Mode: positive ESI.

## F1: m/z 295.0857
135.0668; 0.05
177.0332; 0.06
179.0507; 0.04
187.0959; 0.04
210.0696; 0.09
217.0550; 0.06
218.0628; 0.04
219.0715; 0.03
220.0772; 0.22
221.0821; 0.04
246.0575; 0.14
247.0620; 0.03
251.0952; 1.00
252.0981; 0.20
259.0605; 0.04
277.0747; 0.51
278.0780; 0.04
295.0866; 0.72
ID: Ion C12H15N4O3S+, likely [M+H]+ of C12H14N4O3S; structure open. Estimated probability 0.92. tR 2.5 min.
Peak assignments: 135.0668 = C6H7N4+ | 177.0332 = C5H9N2O3S+ | 210.0696 = C9H12N3OS+ loss of C3H3NO2 | 246.0575 = C11H10N4OS+• | 251.0952 = C11H15N4OS+ loss of CO2 | 277.0747 = C12H13N4O2S+ loss of H2O | 295.0866 = C12H15N4O3S+ (precursor)

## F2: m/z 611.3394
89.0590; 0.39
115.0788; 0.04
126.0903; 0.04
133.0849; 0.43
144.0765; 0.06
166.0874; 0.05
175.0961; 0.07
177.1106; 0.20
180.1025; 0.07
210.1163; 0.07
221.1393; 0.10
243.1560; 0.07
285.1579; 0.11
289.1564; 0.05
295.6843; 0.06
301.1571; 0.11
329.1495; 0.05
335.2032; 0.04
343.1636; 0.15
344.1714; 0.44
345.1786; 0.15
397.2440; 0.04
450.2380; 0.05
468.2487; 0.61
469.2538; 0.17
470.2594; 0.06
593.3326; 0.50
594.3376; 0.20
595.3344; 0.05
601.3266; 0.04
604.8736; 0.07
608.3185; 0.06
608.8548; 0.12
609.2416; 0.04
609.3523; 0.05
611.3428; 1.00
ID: Ion C33H47N4O7+, likely [M+H]+ of C33H46N4O7; structure open. Class: Tetrapyrroles and derivatives. Estimated probability 0.91. tR 3.6 min.
Peak assignments: 126.0903 = C7H12NO+ | 144.0765 = C5H10N3O2+ | 175.0961 = C8H15O4+ | 180.1025 = C10H14NO2+ | 285.1579 = C17H21N2O2+ | 301.1571 = C22H21O+ | 329.1495 = C18H21N2O4+ | 343.1636 = C19H23N2O4+ | 344.1714 = C16H26NO7+ | 345.1786 = C19H25N2O4+ | 397.2440 = C19H33N4O5+ | 450.2380 = C26H32N3O4+ | 468.2487 = C26H34N3O5+ | 593.3326 = C33H45N4O6+ loss of H2O | 611.3428 = C33H47N4O7+ (precursor)

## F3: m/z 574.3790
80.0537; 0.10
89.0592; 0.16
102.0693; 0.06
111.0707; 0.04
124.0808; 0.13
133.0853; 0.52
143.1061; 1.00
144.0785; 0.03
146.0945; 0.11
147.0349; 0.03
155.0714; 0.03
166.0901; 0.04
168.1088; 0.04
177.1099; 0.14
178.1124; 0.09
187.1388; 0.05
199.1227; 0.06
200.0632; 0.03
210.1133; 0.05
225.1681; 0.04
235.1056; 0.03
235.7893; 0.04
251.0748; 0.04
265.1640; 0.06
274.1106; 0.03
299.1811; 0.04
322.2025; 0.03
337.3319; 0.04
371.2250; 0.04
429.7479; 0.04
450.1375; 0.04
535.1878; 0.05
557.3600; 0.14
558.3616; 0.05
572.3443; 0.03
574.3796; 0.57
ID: Ion formula C26H56NO12+; adduct and structure open. Estimated probability 0.94. tR 4.4 min.
Peak assignments: 89.0592 = C4H9O2+ | 133.0853 = C6H13O3+ | 143.1061 = C8H15O2+ | 210.1133 = C11H16NO3+ | 251.0748 = C9H15O8+ | 265.1640 = C12H25O6+ | 574.3796 = C26H56NO12+ (precursor)

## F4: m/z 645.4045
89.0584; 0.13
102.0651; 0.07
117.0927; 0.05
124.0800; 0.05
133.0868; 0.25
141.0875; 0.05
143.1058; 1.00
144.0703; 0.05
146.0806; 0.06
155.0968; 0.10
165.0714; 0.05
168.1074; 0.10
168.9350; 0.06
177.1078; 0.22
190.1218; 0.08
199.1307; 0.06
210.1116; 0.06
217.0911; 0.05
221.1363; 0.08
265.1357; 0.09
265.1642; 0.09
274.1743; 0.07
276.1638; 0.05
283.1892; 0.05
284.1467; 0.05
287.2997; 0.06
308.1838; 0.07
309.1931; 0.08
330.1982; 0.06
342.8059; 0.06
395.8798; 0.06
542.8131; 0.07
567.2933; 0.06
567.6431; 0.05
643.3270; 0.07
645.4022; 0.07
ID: Ion formula C30H61O14+; adduct and structure open. Estimated probability 0.95. tR 4.4 min.
Peak assignments: 143.1058 = C8H15O2+ | 265.1642 = C12H25O6+ | 283.1892 = C16H27O4+ | 645.4022 = C30H61O14+ (precursor)

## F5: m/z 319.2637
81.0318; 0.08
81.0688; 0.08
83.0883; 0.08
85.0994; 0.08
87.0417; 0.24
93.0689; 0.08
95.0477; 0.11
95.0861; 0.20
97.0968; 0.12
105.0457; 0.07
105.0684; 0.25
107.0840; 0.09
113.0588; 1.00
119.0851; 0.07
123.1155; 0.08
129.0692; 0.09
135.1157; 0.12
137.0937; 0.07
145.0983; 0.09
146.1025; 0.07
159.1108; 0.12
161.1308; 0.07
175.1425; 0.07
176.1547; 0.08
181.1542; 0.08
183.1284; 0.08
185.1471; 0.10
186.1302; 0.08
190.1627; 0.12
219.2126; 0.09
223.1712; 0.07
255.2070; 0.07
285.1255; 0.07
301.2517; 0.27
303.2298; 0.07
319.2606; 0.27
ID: Ion formula C21H35O2+; adduct and structure open. Estimated probability 0.99. tR 6.6 min.
Chance of each structure for C21H34O2 [M+H]+: 3alpha-hydroxy-5alpha-pregnan-20-one, CC(=O)C1CCC2C3CCC4CC(O)CCC4(C)C3CCC12C, p=0.34 | CC(=O)C1CCC2C3CCC4CC(C)(O)CCC4C3CCC12C, p=0.11 | CC1CC(=O)CC2CCC3C(CCC4(C)C3CCC4(C)O)C12C, p=0.08 | none of these, p=0.47
Peak assignments: 81.0688 = C6H9+ | 93.0689 = C7H9+ | 95.0861 = C7H11+ | 113.0588 = C6H9O2+ | 119.0851 = C9H11+ | 129.0692 = C10H9+ | 135.1157 = C10H15+ | 301.2517 = C21H33O+ loss of H2O | 303.2298 = C20H31O2+ loss of CH4 | 319.2606 = C21H35O2+ (precursor)

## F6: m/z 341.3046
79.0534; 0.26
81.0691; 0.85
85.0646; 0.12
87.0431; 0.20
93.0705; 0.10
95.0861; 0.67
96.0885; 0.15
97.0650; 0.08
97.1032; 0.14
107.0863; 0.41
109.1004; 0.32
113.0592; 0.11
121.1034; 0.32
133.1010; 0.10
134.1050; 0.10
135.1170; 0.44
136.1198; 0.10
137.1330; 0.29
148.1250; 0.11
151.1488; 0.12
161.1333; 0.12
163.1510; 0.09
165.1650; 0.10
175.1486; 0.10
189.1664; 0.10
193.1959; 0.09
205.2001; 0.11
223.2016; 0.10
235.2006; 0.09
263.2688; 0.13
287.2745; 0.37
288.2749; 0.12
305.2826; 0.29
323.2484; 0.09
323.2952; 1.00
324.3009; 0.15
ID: Ion formula C21H41O3+; adduct and structure open. Estimated probability 1.00. tR 6.7 min.
Peak assignments: 79.0534 = C6H7+ | 81.0691 = C6H9+ | 85.0646 = C5H9O+ | 87.0431 = C4H7O2+ | 93.0705 = C7H9+ | 95.0861 = C7H11+ | 97.0650 = C6H9O+ | 107.0863 = C8H11+ | 109.1004 = C8H13+ | 113.0592 = C6H9O2+ | 133.1010 = C10H13+ | 135.1170 = C10H15+ | 137.1330 = C10H17+ | 148.1250 = C11H16+• | 151.1488 = C11H19+ | 175.1486 = C13H19+ | 287.2745 = C21H35+ loss of 3 H2O | 305.2826 = C21H37O+ loss of 2 H2O | 323.2952 = C21H39O2+ loss of H2O

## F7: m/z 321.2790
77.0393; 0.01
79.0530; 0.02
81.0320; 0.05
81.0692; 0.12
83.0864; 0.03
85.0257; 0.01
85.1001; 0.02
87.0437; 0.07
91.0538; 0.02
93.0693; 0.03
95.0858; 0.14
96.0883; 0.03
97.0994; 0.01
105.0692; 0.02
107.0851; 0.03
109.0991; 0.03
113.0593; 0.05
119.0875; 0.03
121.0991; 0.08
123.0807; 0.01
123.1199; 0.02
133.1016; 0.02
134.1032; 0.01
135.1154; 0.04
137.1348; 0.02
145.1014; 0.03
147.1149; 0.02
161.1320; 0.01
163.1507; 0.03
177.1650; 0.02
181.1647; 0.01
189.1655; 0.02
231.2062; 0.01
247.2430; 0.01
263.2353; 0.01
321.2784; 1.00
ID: Ion formula C21H37O2+; adduct and structure open. Estimated probability 1.00. tR 6.8 min.
Peak assignments: 77.0393 = C6H5+ | 81.0692 = C6H9+ | 85.1001 = C6H13+ | 87.0437 = C4H7O2+ | 91.0538 = C7H7+ | 93.0693 = C7H9+ | 95.0858 = C7H11+ | 105.0692 = C8H9+ | 107.0851 = C8H11+ | 113.0593 = C6H9O2+ | 123.0807 = C8H11O+ | 133.1016 = C10H13+ | 145.1014 = C11H13+ | 161.1320 = C12H17+ | 247.2430 = C18H31+ loss of C3H6O2 | 263.2353 = C18H31O+ loss of C3H6O | 321.2784 = C21H37O2+ (precursor)

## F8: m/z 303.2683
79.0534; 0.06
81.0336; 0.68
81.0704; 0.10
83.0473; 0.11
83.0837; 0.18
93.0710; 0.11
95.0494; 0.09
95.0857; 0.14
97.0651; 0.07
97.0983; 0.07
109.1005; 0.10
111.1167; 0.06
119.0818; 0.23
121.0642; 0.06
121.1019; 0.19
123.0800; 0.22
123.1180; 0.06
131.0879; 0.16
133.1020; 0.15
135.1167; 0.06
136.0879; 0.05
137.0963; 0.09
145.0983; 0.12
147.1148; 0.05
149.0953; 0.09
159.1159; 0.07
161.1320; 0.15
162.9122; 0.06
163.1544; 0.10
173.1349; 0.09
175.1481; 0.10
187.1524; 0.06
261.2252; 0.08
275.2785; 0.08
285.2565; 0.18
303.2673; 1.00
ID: Ion formula C21H35O+; adduct and structure open. Estimated probability 1.00. tR 7.3 min.
Chance of each structure for C21H34O [M+H]+: 2-[(8Z,11Z)-heptadeca-8,11-dienyl]furan, CCCCCC=CCC=CCCCCCCCc1ccco1, p=0.11 | none of these, p=0.89
Peak assignments: 79.0534 = C6H7+ | 81.0336 = C5H5O+ | 81.0704 = C6H9+ | 95.0494 = C6H7O+ | 95.0857 = C7H11+ | 97.0651 = C6H9O+ | 109.1005 = C8H13+ | 111.1167 = C8H15+ | 121.0642 = C8H9O+ | 121.1019 = C9H13+ | 123.0800 = C8H11O+ | 135.1167 = C10H15+ | 137.0963 = C9H13O+ | 149.0953 = C10H13O+ | 159.1159 = C12H15+ | 161.1320 = C12H17+ | 175.1481 = C13H19+ | 285.2565 = C21H33+ loss of H2O | 303.2673 = C21H35O+ (precursor)

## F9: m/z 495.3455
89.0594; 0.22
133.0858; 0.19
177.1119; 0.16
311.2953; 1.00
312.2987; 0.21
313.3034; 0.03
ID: Ion formula C30H48NaO4+; adduct and structure open. Another ion of the same compound would help confirm this. Estimated probability 0.93. tR 7.9 min.
Peak assignments: 311.2953 = C20H39O2+

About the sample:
Organism: Homo sapiens
Acquired on: maXis impact HD
Run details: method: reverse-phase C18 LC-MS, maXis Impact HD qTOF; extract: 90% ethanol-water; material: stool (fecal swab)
Dataset: American Gut Phase 1 - Metabolomics
MassIVE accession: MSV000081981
